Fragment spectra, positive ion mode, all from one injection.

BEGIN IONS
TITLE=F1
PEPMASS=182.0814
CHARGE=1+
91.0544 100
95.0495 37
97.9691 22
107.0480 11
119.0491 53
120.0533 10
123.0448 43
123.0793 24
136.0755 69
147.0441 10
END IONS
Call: Level 3: C9H11NO3 | [M+H]+ | Tyrosine or isomer | NC(Cc1ccc(O)cc1)C(=O)O Ambiguous: 3-Hydroxyphenylalanine (NC(Cc1cccc(O)c1)C(=O)O) fits too. Retention 21 s.
Fragment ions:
  m/z 147.0441 C9H7O2+
  m/z 136.0755 C8H10NO+
  m/z 119.0491 C8H7O+
  m/z 95.0495 C6H7O+
  m/z 91.0544 C7H7+

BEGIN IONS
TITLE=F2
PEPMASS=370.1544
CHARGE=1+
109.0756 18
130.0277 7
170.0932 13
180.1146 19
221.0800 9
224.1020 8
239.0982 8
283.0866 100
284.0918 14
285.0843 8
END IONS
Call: Ion C15H24N5O4S+, likely [M+H]+ of C15H23N5O4S; structure open. Retention 44 s.
Structure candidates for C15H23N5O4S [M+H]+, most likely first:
  Cn1cncc1CC(NC(=O)CCNC(=S)N1CCOCC1)C(=O)O (in silico), p=0.21
  other, p=0.79
Fragment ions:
  m/z 283.0866 C11H15N4O3S+
  m/z 224.1020 C10H14N3O3+
  m/z 221.0800 C12H13O4+
  m/z 180.1146 C11H16O2+•
  m/z 170.0932 C7H12N3O2+
  m/z 109.0756 C6H9N2+

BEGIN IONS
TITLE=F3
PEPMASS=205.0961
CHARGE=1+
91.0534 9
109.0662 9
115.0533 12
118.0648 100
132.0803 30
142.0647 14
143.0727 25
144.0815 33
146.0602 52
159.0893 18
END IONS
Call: Level 2: Tryptophan | C11H12N2O2 | [M+H]+ | NC(Cc1c[nH]c2ccccc12)C(=O)O. Retention 47 s.
Fragment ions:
  m/z 146.0602 C9H8NO+
  m/z 144.0815 C10H10N+
  m/z 143.0727 C10H9N+•
  m/z 142.0647 C10H8N+
  m/z 132.0803 C9H10N+ from *Cc1c[nH]c2ccccc12
  m/z 118.0648 C8H8N+ from *c1c[nH]c2ccccc12
  m/z 115.0533 C9H7+
  m/z 91.0534 C7H7+

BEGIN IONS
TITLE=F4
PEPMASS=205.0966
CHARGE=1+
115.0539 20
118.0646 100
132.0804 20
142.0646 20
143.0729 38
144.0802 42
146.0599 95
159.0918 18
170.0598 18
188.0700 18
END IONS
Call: Putatively Tryptophan (C11H12N2O2, [M+H]+): NC(Cc1c[nH]c2ccccc12)C(=O)O. Retention 63 s.
Fragment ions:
  m/z 188.0700 C11H10NO2+
  m/z 170.0598 C11H8NO+
  m/z 159.0918 C10H11N2+ tryptophan immonium
  m/z 146.0599 C9H8NO+
  m/z 144.0802 C10H10N+
  m/z 143.0729 C10H9N+•
  m/z 142.0646 C10H8N+
  m/z 132.0804 C9H10N+ from *Cc1c[nH]c2ccccc12
  m/z 118.0646 C8H8N+ from *c1c[nH]c2ccccc12
  m/z 115.0539 C9H7+

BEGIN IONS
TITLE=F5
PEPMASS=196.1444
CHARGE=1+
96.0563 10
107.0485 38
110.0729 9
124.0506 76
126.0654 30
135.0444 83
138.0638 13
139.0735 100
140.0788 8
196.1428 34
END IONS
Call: Ion C10H18N3O+, likely [M+H]+ of C10H17N3O; structure open. Retention 247 s.
Structure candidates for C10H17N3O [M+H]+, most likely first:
  CCCCCC=C1C(=O)NC(=N)N1C (in silico), p=0.15
  4-[[methyl(pentyl)amino]methylidene]-1H-imidazol-5-one, CCCCCN(C)C=C1N=CNC1=O, p=0.06
  2-amino-4-methyl-5-(3-methylbutyl)-1H-pyrimidin-6-one, Cc1nc(N)[nH]c(=O)c1CCC(C)C, p=0.04
  other, p=0.75
Fragment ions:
  m/z 196.1428 precursor
  m/z 139.0735 C6H9N3O+•
  m/z 126.0654 C5H8N3O+
  m/z 124.0506 C5H6N3O+
  m/z 107.0485 C7H7O+
  m/z 96.0563 C4H6N3+

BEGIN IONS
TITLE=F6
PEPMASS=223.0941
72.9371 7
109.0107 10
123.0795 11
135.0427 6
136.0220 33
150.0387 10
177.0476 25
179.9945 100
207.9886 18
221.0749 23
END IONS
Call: Not annotated. Retention 256 s.

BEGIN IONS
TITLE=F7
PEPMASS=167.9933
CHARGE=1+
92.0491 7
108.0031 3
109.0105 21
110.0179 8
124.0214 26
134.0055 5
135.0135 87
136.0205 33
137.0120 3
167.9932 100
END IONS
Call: C7H5NS2, seen as [M+H]+. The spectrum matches 2-Mercaptobenzothiazole, S=c1[nH]c2ccccc2s1 (MSI level 2). Retention 263 s.
Fragment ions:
  m/z 167.9932 precursor
  m/z 135.0135 C7H5NS+•
  m/z 134.0055 C7H4NS+
  m/z 124.0214 C6H6NS+
  m/z 109.0105 C6H5S+
  m/z 92.0491 C6H6N+

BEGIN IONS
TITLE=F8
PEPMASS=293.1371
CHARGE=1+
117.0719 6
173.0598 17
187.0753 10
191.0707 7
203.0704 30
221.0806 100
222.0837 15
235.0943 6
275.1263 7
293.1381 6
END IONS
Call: Composition C16H21O5+; not identified further. Likely class: Benzopyrans. Retention 277 s.
Structure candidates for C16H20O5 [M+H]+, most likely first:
  Coriandrone B, COc1cc2c(c3c1CC(O)C(C)(C)O3)C(=O)OC(C)C2, p=0.15
  C=C(C)C(O)Cc1c(OC)cc2c(c1O)C(=O)OC(C)C2, p=0.07
  COc1cc2c(c(O)c1CC1OC1(C)C)C(=O)OC(C)C2 (in silico), p=0.05
  Coriandrone A, COc1cc2c(c3c1CC(C(C)(C)O)O3)C(=O)OC(C)C2, p=0.05
  other, p=0.68
Fragment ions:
  m/z 293.1381 precursor
  m/z 275.1263 C16H19O4+
  m/z 221.0806 C12H13O4+
  m/z 203.0704 C12H11O3+
  m/z 191.0707 C11H11O3+
  m/z 187.0753 C12H11O2+
  m/z 173.0598 C11H9O2+

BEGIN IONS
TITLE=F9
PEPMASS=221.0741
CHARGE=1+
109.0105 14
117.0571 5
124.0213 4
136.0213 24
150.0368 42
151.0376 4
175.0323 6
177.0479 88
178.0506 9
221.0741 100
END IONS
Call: Neutral formula C11H12N2OS ([M+H]+); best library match 2-(4-Morpholinyl)benzothiazole, SMILES c1ccc2sc(N3CCOCC3)nc2c1. Retention 281 s.
Fragment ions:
  m/z 221.0741 precursor
  m/z 177.0479 C9H9N2S+
  m/z 175.0323 C9H7N2S+
  m/z 150.0368 C8H8NS+
  m/z 136.0213 C7H6NS+ from *c1nc2ccccc2s1
  m/z 124.0213 C6H6NS+

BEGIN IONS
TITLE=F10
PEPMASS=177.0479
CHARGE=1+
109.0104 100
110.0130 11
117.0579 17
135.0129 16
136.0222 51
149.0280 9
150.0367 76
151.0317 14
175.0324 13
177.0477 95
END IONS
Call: Composition C9H9N2S+; not identified further. May be an in-source fragment. Retention 283 s.
Fragment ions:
  m/z 177.0477 precursor
  m/z 151.0317 C7H7N2S+
  m/z 150.0367 C8H8NS+
  m/z 136.0222 C7H6NS+
  m/z 135.0129 C7H5NS+•
  m/z 117.0579 C8H7N+•
  m/z 109.0104 C6H5S+

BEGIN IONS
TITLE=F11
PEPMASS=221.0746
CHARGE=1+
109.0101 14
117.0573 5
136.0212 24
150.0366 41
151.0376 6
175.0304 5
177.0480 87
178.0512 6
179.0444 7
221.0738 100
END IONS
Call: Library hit: 2-(4-Morpholinyl)benzothiazole; C11H12N2OS; [M+H]+; O1CCN(c2nc3ccccc3s2)CC1. Retention 312 s.
Fragment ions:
  m/z 221.0738 precursor
  m/z 177.0480 C9H9N2S+
  m/z 150.0366 C8H8NS+
  m/z 136.0212 C7H6NS+ from *c1nc2ccccc2s1

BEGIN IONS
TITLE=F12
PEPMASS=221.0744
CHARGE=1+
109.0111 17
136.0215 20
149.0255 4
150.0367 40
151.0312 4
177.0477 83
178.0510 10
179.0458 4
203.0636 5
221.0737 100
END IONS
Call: Neutral formula C11H12N2OS ([M+H]+); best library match 2-(4-Morpholinyl)benzothiazole, SMILES C1COCCN1c1nc2ccccc2s1. Retention 314 s.
Fragment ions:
  m/z 221.0737 precursor
  m/z 203.0636 C11H11N2S+
  m/z 177.0477 C9H9N2S+
  m/z 150.0367 C8H8NS+
  m/z 136.0215 C7H6NS+ from *c1nc2ccccc2s1

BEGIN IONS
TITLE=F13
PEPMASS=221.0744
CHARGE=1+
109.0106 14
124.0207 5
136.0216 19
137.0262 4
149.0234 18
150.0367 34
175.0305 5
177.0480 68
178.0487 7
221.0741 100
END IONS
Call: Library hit: 2-(4-Morpholinyl)benzothiazole; C11H12N2OS; [M+H]+; c1ccc2sc(N3CCOCC3)nc2c1. Retention 343 s.
Fragment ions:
  m/z 221.0741 precursor
  m/z 177.0480 C9H9N2S+
  m/z 150.0367 C8H8NS+
  m/z 136.0216 C7H6NS+ from *c1nc2ccccc2s1
  m/z 124.0207 C6H6NS+

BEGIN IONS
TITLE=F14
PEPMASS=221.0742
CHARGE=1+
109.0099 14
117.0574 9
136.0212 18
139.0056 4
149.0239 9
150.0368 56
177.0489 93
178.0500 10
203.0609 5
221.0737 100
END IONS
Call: [M+H]+ of 2-(4-Morpholinyl)benzothiazole (C11H12N2OS); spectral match. c1ccc2sc(N3CCOCC3)nc2c1. Retention 345 s.
Fragment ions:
  m/z 221.0737 precursor
  m/z 177.0489 C9H9N2S+
  m/z 150.0368 C8H8NS+
  m/z 136.0212 C7H6NS+ from *c1nc2ccccc2s1

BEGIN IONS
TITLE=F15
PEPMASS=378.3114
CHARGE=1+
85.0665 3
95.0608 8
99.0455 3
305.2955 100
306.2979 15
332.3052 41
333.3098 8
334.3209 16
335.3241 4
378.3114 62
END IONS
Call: Ion C22H40N3O2+, likely [M+H]+ of C22H39N3O2; structure open. Retention 370 s.
Structure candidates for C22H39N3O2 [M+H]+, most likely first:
  CCCCCCCCCCCCCCCC1NC(C(=O)O)Cc2[nH]cnc21 (in silico), p=0.19
  other, p=0.81
Fragment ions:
  m/z 378.3114 precursor
  m/z 334.3209 C21H40N3+
  m/z 332.3052 C21H38N3+
  m/z 305.2955 C20H37N2+
  m/z 95.0608 C5H7N2+

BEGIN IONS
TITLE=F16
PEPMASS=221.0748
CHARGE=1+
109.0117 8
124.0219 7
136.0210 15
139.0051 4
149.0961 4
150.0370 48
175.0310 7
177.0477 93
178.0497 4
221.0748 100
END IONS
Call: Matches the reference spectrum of 2-(4-Morpholinyl)benzothiazole. Formula C11H12N2OS, ion [M+H]+, structure c1cccc2nc(N3CCOCC3)sc12. Retention 375 s.
Fragment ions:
  m/z 221.0748 precursor
  m/z 177.0477 C9H9N2S+
  m/z 150.0370 C8H8NS+
  m/z 136.0210 C7H6NS+ from *c1nc2ccccc2s1
  m/z 124.0219 C6H6NS+

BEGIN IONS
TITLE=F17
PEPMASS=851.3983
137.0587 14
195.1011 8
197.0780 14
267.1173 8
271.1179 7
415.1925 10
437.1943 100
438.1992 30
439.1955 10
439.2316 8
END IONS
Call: Unknown. Retention 379 s.

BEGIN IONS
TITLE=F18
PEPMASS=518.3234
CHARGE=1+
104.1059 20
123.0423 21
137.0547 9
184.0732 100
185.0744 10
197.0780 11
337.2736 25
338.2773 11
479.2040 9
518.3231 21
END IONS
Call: Fragments are those of a lysophosphatidylcholine. Mass fits LPC 18:3, C26H48NO7P, as [M+H]+. Retention 393 s.
Fragment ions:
  m/z 518.3231 precursor
  m/z 337.2736 C21H37O3+
  m/z 184.0732 C5H15NO4P+

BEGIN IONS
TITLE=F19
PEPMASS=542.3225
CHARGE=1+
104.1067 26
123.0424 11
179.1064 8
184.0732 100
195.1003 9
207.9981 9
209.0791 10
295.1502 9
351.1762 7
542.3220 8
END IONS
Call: LPC 20:5, C28H48NO7P, [M+H]+; lysophosphatidylcholine by its class-specific fragments. Retention 394 s.
Fragment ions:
  m/z 542.3220 precursor
  m/z 184.0732 C5H15NO4P+
  m/z 179.1064 C11H15O2+
  m/z 104.1067 C5H14NO+

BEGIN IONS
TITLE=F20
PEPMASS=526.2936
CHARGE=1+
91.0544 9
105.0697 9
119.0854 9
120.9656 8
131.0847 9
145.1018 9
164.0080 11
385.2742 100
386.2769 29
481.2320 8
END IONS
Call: LPE 22:6, C27H44NO7P, [M+H]+; lysophosphatidylethanolamine by its class-specific fragments. Retention 403 s.
Fragment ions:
  m/z 385.2742 C25H37O3+
  m/z 145.1018 C11H13+
  m/z 131.0847 C10H11+
  m/z 119.0854 C9H11+
  m/z 105.0697 C8H9+
  m/z 91.0544 C7H7+

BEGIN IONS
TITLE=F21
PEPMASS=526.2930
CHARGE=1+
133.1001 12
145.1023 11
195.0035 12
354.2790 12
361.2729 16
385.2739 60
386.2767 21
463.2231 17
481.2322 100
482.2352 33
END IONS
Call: Fragments are those of a lysophosphatidylethanolamine. Mass fits LPE 22:6, C27H44NO7P, as [M+H]+. Retention 408 s.
Fragment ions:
  m/z 481.2322 C25H38O7P+
  m/z 463.2231 C25H36O6P+
  m/z 385.2739 C25H37O3+
  m/z 361.2729 C23H37O3+
  m/z 354.2790 C24H36NO+

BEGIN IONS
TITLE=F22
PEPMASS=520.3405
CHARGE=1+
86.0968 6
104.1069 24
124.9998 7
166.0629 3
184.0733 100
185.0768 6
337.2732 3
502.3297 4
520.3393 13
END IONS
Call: lysophosphatidylcholine; LPC 18:2; C26H50NO7P; [M+H]+. Retention 411 s.
Fragment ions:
  m/z 520.3393 precursor
  m/z 184.0733 C5H15NO4P+
  m/z 124.9998 C2H6O4P+
  m/z 104.1069 C5H14NO+
  m/z 86.0968 C5H12N+

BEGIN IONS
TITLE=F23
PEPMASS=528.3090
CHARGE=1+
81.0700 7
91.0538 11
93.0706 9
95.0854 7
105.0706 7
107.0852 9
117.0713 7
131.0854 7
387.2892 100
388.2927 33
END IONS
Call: [M+H]+ of LPE 22:5, C27H46NO7P (rule-based lipid annotation). Retention 412 s.
Fragment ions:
  m/z 387.2892 C25H39O3+
  m/z 131.0854 C10H11+
  m/z 107.0852 C8H11+
  m/z 105.0706 C8H9+
  m/z 95.0854 C7H11+
  m/z 93.0706 C7H9+
  m/z 91.0538 C7H7+
  m/z 81.0700 C6H9+

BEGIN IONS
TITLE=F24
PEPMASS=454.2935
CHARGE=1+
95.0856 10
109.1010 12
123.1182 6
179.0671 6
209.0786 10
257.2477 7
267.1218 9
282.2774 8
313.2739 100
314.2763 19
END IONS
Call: Fragments are those of a lysophosphatidylethanolamine. Mass fits LPE 16:0, C21H44NO7P, as [M+H]+. Retention 413 s.
Fragment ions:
  m/z 313.2739 C19H37O3+
  m/z 257.2477 C16H33O2+
  m/z 109.1010 C8H13+
  m/z 95.0856 C7H11+

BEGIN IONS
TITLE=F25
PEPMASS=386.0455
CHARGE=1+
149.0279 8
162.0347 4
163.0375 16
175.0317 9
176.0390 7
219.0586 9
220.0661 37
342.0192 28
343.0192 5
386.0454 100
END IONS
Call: Ion C18H16N3OS3+, likely [M+H]+ of C18H15N3OS3; structure open. Retention 413 s.
Structure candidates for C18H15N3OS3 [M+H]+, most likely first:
  c1ccc2sc(Sc3ccc4nc(N5CCOCC5)sc4c3)nc2c1 (in silico), p=0.11
  c1ccc2sc(Sc3cc4c(N5CCOCC5)nccc4s3)nc2c1 (in silico), p=0.03
  other, p=0.86
Fragment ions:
  m/z 386.0454 precursor
  m/z 342.0192 C16H12N3S3+
  m/z 220.0661 C11H12N2OS+•
  m/z 219.0586 C11H11N2OS+
  m/z 175.0317 C9H7N2S+

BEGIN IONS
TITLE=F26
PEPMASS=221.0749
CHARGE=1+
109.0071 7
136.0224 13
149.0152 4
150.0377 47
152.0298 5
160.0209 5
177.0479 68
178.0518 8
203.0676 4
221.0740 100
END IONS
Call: Best structure, with high confidence: 2-(4-Morpholinyl)benzothiazole, c1ccc2sc(N3CCOCC3)nc2c1 (C11H12N2OS, [M+H]+). Retention 415 s.
Structure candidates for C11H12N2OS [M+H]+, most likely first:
  2-(4-Morpholinyl)benzothiazole, c1ccc2sc(N3CCOCC3)nc2c1, p=0.92
  other, p=0.08
Fragment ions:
  m/z 221.0740 precursor
  m/z 177.0479 C9H9N2S+
  m/z 160.0209 C9H6NS+
  m/z 150.0377 C8H8NS+
  m/z 136.0224 C7H6NS+ from *c1nc2ccccc2s1

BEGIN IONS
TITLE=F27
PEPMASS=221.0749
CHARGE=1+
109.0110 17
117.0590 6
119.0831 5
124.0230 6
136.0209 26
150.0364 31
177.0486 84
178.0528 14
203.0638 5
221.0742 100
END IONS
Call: [M+H]+, C11H12N2OS, c1ccc2sc(N3CCOCC3)nc2c1, 2-(4-Morpholinyl)benzothiazole [level 2]. Retention 418 s.
Fragment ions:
  m/z 221.0742 precursor
  m/z 203.0638 C11H11N2S+
  m/z 177.0486 C9H9N2S+
  m/z 150.0364 C8H8NS+
  m/z 136.0209 C7H6NS+ from *c1nc2ccccc2s1
  m/z 109.0110 C6H5S+

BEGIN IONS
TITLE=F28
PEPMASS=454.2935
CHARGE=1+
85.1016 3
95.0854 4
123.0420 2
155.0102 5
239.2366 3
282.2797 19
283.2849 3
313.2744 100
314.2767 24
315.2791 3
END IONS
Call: Lipid: LPE 16:0 (C21H44NO7P, [M+H]+). Retention 419 s.
Fragment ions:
  m/z 313.2744 C19H37O3+
  m/z 282.2797 C18H36NO+
  m/z 155.0102 C3H8O5P+

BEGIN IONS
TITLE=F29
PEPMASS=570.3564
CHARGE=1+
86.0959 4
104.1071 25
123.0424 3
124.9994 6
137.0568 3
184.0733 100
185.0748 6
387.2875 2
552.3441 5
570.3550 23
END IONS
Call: lysophosphatidylcholine; LPC 22:5; C30H52NO7P; [M+H]+. Retention 419 s.
Fragment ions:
  m/z 570.3550 precursor
  m/z 552.3441 C30H51NO6P+
  m/z 184.0733 C5H15NO4P+
  m/z 124.9994 C2H6O4P+
  m/z 104.1071 C5H14NO+
  m/z 86.0959 C5H12N+

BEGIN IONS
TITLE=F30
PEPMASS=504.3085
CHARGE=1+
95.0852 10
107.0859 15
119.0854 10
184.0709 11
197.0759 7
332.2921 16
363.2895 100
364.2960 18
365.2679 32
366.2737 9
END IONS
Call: Composition C25H47NO7P+; not identified further. Likely class: Glycerophospholipids. Retention 419 s.
Fragment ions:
  m/z 365.2679 C22H37O4+
  m/z 364.2960 C19H43NO3P+
  m/z 363.2895 C23H39O3+
  m/z 119.0854 C9H11+
  m/z 107.0859 C8H11+
  m/z 95.0852 C7H11+

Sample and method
Source given for the study: food metagenome
MS platform: maXis
Study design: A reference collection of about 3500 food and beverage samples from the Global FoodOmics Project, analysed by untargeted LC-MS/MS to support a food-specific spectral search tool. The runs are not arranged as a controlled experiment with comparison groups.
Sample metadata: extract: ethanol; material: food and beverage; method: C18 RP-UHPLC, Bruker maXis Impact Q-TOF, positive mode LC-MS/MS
Project: Global Foodomics dataset 3500
Accession: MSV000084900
